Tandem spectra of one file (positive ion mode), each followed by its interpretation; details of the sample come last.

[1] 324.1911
strong (>30%): 324.192 [C16H26N3O4+ (precursor)] 207.112 [C11H15N2O2+] 179.118 [C10H15N2O+]
medium (5-30%): 151.122 [C9H15N2+] 137.071 [C7H9N2O+] 151.085 [C8H11N2O+] 150.077 [C5H12NO4+] 178.081 [C5H12N3O4+] 120.078
weak (<5%): 121.075 [C7H9N2+] 138.075 180.120 167.117 [C9H15N2O+] 152.091 109.077 [C6H9N2+] 165.100 295.149 208.116 123.088 132.079 [C9H10N+] 181.134 [C10H17N2O+] 136.099
Result: C16H26N3O4+; most likely C16H25N3O4 as [M+H]+. No structure assigned. It comes off at 3.0 min.

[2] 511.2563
strong (>30%): 255.113 [C15H15N2O2+] 227.118 [C14H15N2O+] 130.064 [C9H8N+] 283.108 [C16H15N2O3+]
medium (5-30%): 229.154 [C11H21N2O3+] 256.116 380.163 228.122 284.109 245.115
Result: C27H35N4O6+; most likely C27H34N4O6 as [M+H]+. No structure assigned. It comes off at 3.0 min.

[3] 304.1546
strong (>30%): 230.082 [C13H12NO3+ loss of C4H10O] 286.144 [C17H20NO3+ loss of H2O] 304.154 [C17H22NO4+ (precursor)] 188.142 [C13H18N+]
medium (5-30%): 234.149 [C14H20NO2+ loss of C3H2O2] 231.084 258.145 171.065 [C8H11O4+] 156.080 [C11H10N+] 184.077 186.092 [C12H12NO+] 170.060 [C11H8NO+] 192.104 240.139 [C16H18NO+ loss of CH2O2 + H2O] 119.068 129.069 [C10H9+] 189.078
weak (<5%): 132.079 247.140 130.064 [C9H8N+] 117.067 131.068
Result: C17H22NO4+; most likely C17H21NO4 as [M+H]+. No structure assigned. It comes off at 3.1 min.

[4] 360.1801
strong (>30%): 360.180 [C20H26NO5+ (precursor)] 270.149 [C17H20NO2+ loss of C3H6O3] 300.160 [C18H22NO3+ loss of C2H4O2] 282.148 [C18H20NO2+ loss of C2H6O3] 103.038 [C4H7O3+]
medium (5-30%): 156.080 [C11H10N+] 258.148 [C16H20NO2+] 358.249 168.079 [C12H10N+] 314.172 [C19H24NO3+ loss of CH2O2] 296.165 [C19H22NO2+ loss of CH2O2 + H2O] 324.157 [C20H22NO3+ loss of 2 H2O] 155.071 [C8H11O3+] 271.153 254.154 [C17H20NO+] 202.122 [C13H16NO+] 167.073 342.167 [C20H24NO4+ loss of H2O] 182.097 [C13H12N+] 214.085 [C13H12NO2+] 301.164 198.090 [C13H12NO+]
Result: C20H26NO5+; most likely C20H25NO5 as [M+H]+. No structure assigned. It comes off at 3.2 min.

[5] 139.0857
strong (>30%): 139.085 [C7H11N2O+ (precursor)] 121.075 [C7H9N2+ loss of H2O]
medium (5-30%): 109.073 108.068
Result: C7H11N2O+; most likely C7H10N2O as [M+H]+. No structure assigned. It comes off at 3.3 min.
Chance of each structure for C7H10N2O [M+H]+: 2-(3-methylpyrazin-2-yl)ethanol, Cc1nccnc1CCO 0.23; 2-(6-methylpyrazin-2-yl)ethanol, Cc1cncc(CCO)n1 0.21; 2-(5-methylpyrazin-2-yl)ethanol, Cc1cnc(CCO)cn1 0.05; 3-(2-methyl-1H-imidazol-5-yl)prop-2-en-1-ol, Cc1ncc(C=CCO)[nH]1 0.03; none of these 0.48

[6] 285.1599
strong (>30%): 285.159 [C17H21N2O2+ (precursor)]
medium (5-30%): 267.149 [C17H19N2O+ loss of H2O] 225.137 [C15H17N2+ loss of C2H4O2] 239.153 [C16H19N2+ loss of CH2O2] 161.106 [C10H13N2+] 146.083
weak (<5%): 189.102 [C11H13N2O+ loss of C6H8O] 240.157 196.097 223.122 [C15H15N2+ loss of C2H6O2] 207.111 [C11H15N2O2+ loss of C6H6] 268.155 224.128 211.123 [C14H15N2+ loss of C3H6O2] 226.143 210.115 91.053 [C7H7+] 168.081 [C12H10N+] 182.099 129.068 163.123 [C10H15N2+] 209.106 [C14H13N2+ loss of C3H8O2]
Result: C17H21N2O2+; most likely C17H20N2O2 as [M+H]+. No structure assigned. It comes off at 3.4 min.

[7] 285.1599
strong (>30%): 285.160 [C17H21N2O2+ (precursor)]
medium (5-30%): 267.148 [C17H19N2O+ loss of H2O] 239.152 [C16H19N2+ loss of CH2O2] 225.137 [C15H17N2+ loss of C2H4O2] 161.108 [C10H13N2+]
weak (<5%): 223.125 146.084 189.105 268.154 211.121 [C14H15N2+ loss of C3H6O2] 207.110 [C11H15N2O2+ loss of C6H6] 145.075 [C9H9N2+] 91.055 [C7H7+] 196.098 182.091 226.144 240.159 209.103 195.094 128.061 224.131 147.088
Result: C17H21N2O2+; most likely C17H20N2O2 as [M+H]+. No structure assigned. It comes off at 3.4 min.

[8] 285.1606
strong (>30%): 285.159 [C17H21N2O2+ (precursor)]
medium (5-30%): 267.148 [C17H19N2O+ loss of H2O] 161.105 [C10H13N2+]
weak (<5%): 239.153 [C16H19N2+ loss of CH2O2] 225.142 268.153 86.094 207.116 [C16H15+ loss of CH6N2O2] 144.080 [C10H10N+] 209.105 [C14H13N2+ loss of C3H8O2] 161.064 129.068 283.132 93.052 252.125 121.063 [C8H9O+] 146.074 177.061 222.090 [C15H12NO+ loss of C2H9NO] 244.127 173.075 81.067
Result: C17H21N2O2+; most likely C17H20N2O2 as [M+H]+. No structure assigned. It comes off at 3.4 min.

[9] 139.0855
strong (>30%): 139.085 [C7H11N2O+ (precursor)] 121.075 [C7H9N2+ loss of H2O]
medium (5-30%): 109.077 [C6H9N2+ loss of CH2O]
weak (<5%): 108.068 110.082 119.061 107.060 [C6H7N2+ loss of CH4O] 120.069 122.076 124.062 96.066
Result: C7H11N2O+; most likely C7H10N2O as [M+H]+. No structure assigned. It comes off at 3.4 min.
Chance of each structure for C7H10N2O [M+H]+: 2-(3-methylpyrazin-2-yl)ethanol, Cc1nccnc1CCO 0.23; 2-(6-methylpyrazin-2-yl)ethanol, Cc1cncc(CCO)n1 0.21; 2-(5-methylpyrazin-2-yl)ethanol, Cc1cnc(CCO)cn1 0.05; 3-(2-methyl-1H-imidazol-5-yl)prop-2-en-1-ol, Cc1ncc(C=CCO)[nH]1 0.03; none of these 0.48

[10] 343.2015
strong (>30%): 343.202 [C20H27N2O3+ (precursor)]
medium (5-30%): 147.092 [C9H11N2+] 249.158 [C14H21N2O2+ loss of C6H6O] 297.198 [C19H25N2O+ loss of CH2O2] 175.086 [C10H11N2O+] 325.191 [C20H25N2O2+ loss of H2O] 193.097 [C10H13N2O2+] 163.085 [C9H11N2O+]
weak (<5%): 283.182 [C18H23N2O+ loss of C2H4O2] 145.076 [C9H9N2+] 203.153 [C13H19N2+] 241.140 221.162 [C13H21N2O+] 227.113 178.134 146.081 [C6H12NO3+] 225.105 250.160 107.045 [C2H7N2O3+] 209.108 [C14H13N2+] 207.150 [C12H19N2O+] 239.118 [C15H15N2O+]
Result: C20H27N2O3+; most likely C20H26N2O3 as [M+H]+. No structure assigned. It comes off at 3.5 min.
Chance of each structure for C20H26N2O3 [M+H]+: CC(C)(C)n1nc(COc2ccccc2)c2c1CCCC2CC(=O)O 0.18; none of these 0.82

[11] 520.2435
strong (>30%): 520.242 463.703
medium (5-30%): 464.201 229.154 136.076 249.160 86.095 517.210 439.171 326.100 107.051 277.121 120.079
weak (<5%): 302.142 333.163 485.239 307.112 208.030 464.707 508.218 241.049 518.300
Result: No annotation. It comes off at 3.7 min.

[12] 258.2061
strong (>30%): 132.101 [C6H14NO2+] 86.095 [C5H12N+]
medium (5-30%): 127.110 [C8H15O+] 133.106
weak (<5%): 87.102
Result: C14H28NO3+; most likely C14H27NO3 as [M+H]+. No structure assigned. It comes off at 3.7 min.
Chance of each structure for C14H27NO3 [M+H]+: Leu-C8:0, CCCCCCCC(=O)NC(CC(C)C)C(=O)O 0.14; 3-methyl-2-(octanoylamino)pentanoic acid, CCCCCCCC(=O)NC(C(=O)O)C(C)CC (in silico) 0.06; none of these 0.80

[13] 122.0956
strong (>30%): 105.069 [C8H9+ loss of NH3]
medium (5-30%): 122.098 [C8H12N+ (precursor)] 79.060 95.050
Result: The ion is C8H12N+. It comes off at 4.2 min.

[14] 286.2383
strong (>30%): 132.101 [C6H14NO2+] 86.095 [C5H12N+]
medium (5-30%): 110.071 155.139 167.021 85.098 197.014 131.017 240.231 [C15H30NO+ loss of CH2O2] 133.100 [C10H13+] 201.053 103.073 123.116 [C9H15+] 227.066 220.936 230.070 247.009 273.142 169.132 176.115 187.100 160.030
Result: C16H32NO3+; most likely C16H31NO3 as [M+H]+. No structure assigned. It comes off at 4.5 min.
Chance of each structure for C16H31NO3 [M+H]+: Leu-C10:0, CCCCCCCCCC(=O)NC(CC(C)C)C(=O)O 0.18; 2-(decanoylamino)-3-methylpentanoic acid, CCCCCCCCCC(=O)NC(C(=O)O)C(C)CC (in silico) 0.04; none of these 0.78

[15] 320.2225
strong (>30%): 166.085 [C9H12NO2+ (*NC(Cc1ccccc1)C(=O)O)] 120.080 [C8H10N+ phenylalanine immonium]
medium (5-30%): 155.143 [C10H19O+ (*C(=O)CCCCCCCCC)] 167.089 85.098
weak (<5%): 95.082 103.056 121.082
Result: C19H29NO3, seen as [M+H]+. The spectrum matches Phe-C10:0, CCCCCCCCCC(=O)NC(Cc1ccccc1)C(=O)O (MSI level 2). It comes off at 4.5 min.

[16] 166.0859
strong (>30%): 120.080 [C8H10N+ loss of CH2O2]
medium (5-30%): 166.086 [C9H12NO2+ (precursor)] 84.958 143.993 149.061 [C9H9O2+ loss of NH3] 139.123 134.075 104.060 118.065 [C8H8N+ loss of CH4O2] 83.068 84.044 [C4H6NO+ loss of C5H6O] 83.982 147.026
weak (<5%): 147.090 121.086 151.995 151.041 78.028 102.964
Result: C9H12NO2+; most likely C9H11NO2 as [M+H]+. No structure assigned. It comes off at 4.7 min.
Chance of each structure: Cinnamic acid, O=C(O)C=Cc1ccccc1 as [M+NH4]+ 0.09; Phenylalanine, NC(Cc1ccccc1)C(=O)O as [M+H]+ 0.04; none of these 0.87

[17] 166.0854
strong (>30%): 120.080 [C8H10N+ loss of CH2O2] 166.088 [C9H12NO2+ (precursor)]
medium (5-30%): 84.957 102.970 103.053 [C8H7+ loss of CH5NO2] 139.125 131.049 [C9H7O+ loss of H2O + NH3] 149.106 138.986 148.054 125.984 163.064 125.962 122.078
weak (<5%): 121.075 108.066
Result: The ion is C9H12NO2+. It comes off at 5.5 min.
Chance of each structure: Cinnamic acid, O=C(O)C=Cc1ccccc1 as [M+NH4]+ 0.22; Phenylalanine, NC(Cc1ccccc1)C(=O)O as [M+H]+ 0.11; 2,3,5,6-tetrahydro-1H-indole-2-carboxylic acid, O=C(O)C1CC2=CCCC=C2N1 as [M+H]+ 0.05; none of these 0.62

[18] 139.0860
strong (>30%): 139.086 [C7H11N2O+ (precursor)] 121.074 [C7H9N2+ loss of H2O]
medium (5-30%): 109.079 108.068 79.025 122.068 110.085
Result: C7H11N2O+; most likely C7H10N2O as [M+H]+. No structure assigned. It comes off at 5.6 min.
Chance of each structure for C7H10N2O [M+H]+: 2-(3-methylpyrazin-2-yl)ethanol, Cc1nccnc1CCO 0.23; 2-(6-methylpyrazin-2-yl)ethanol, Cc1cncc(CCO)n1 0.21; 2-(5-methylpyrazin-2-yl)ethanol, Cc1cnc(CCO)cn1 0.05; 3-(2-methyl-1H-imidazol-5-yl)prop-2-en-1-ol, Cc1ncc(C=CCO)[nH]1 0.03; none of these 0.48

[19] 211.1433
strong (>30%): 211.142 [C11H19N2O2+ (precursor)]
medium (5-30%): 86.095 [C5H12N+] 98.059 [C5H8NO+] 183.150 [C10H19N2O+ loss of CO] 138.125
weak (<5%): 168.138 [C10H18NO+ loss of HNCO] 154.073 166.090 194.122 153.063 165.040 206.032 97.064 [C6H9O+] 152.072 [C8H10NO2+ loss of C3H9N] 182.016 138.064 166.116 97.040 [C4H5N2O+] 97.099 135.113 [C5H15N2O2+ loss of C6H4] 187.148 113.068
Result: The ion is C11H19N2O2+. It comes off at 6.1 min.
Chance of each structure for C11H18N2O2 [M+H]+: Cyclo(proline-leucine), CC(C)CC1NC(=O)C2CCCN2C1=O 0.34; CCCCC1NC(=O)C2CCCN2C1=O 0.03; none of these 0.63

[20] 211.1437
strong (>30%): 211.144 [C11H19N2O2+ (precursor)]
medium (5-30%): 86.095 [C5H12N+] 98.058 [C5H8NO+] 183.152
weak (<5%): 114.088 138.129 154.065 169.059 113.071 [C5H9N2O+ loss of C6H10O] 84.086 115.054 [C9H7+ loss of C2H12N2O2] 155.107 [C9H15O2+ loss of C2H4N2] 194.114 194.081 121.099 [C9H13+ loss of C2H6N2O2] 153.096 192.100 99.059 127.080 185.129 [C9H17N2O2+ loss of C2H2] 129.050 130.039
Result: The ion is C11H19N2O2+. It comes off at 6.3 min.
Chance of each structure for C11H18N2O2 [M+H]+: Cyclo(proline-leucine), CC(C)CC1NC(=O)C2CCCN2C1=O 0.15; CCCCC1NC(=O)C2CCCN2C1=O 0.10; none of these 0.75

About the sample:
Study organism: Escherichia coli
Mass spectrometer: maXis 4G
Material: culture supernatant
Extract: solid-phase extraction, methanol eluate
Medium: tryptic soy broth
Study: AMG Bloom Attack
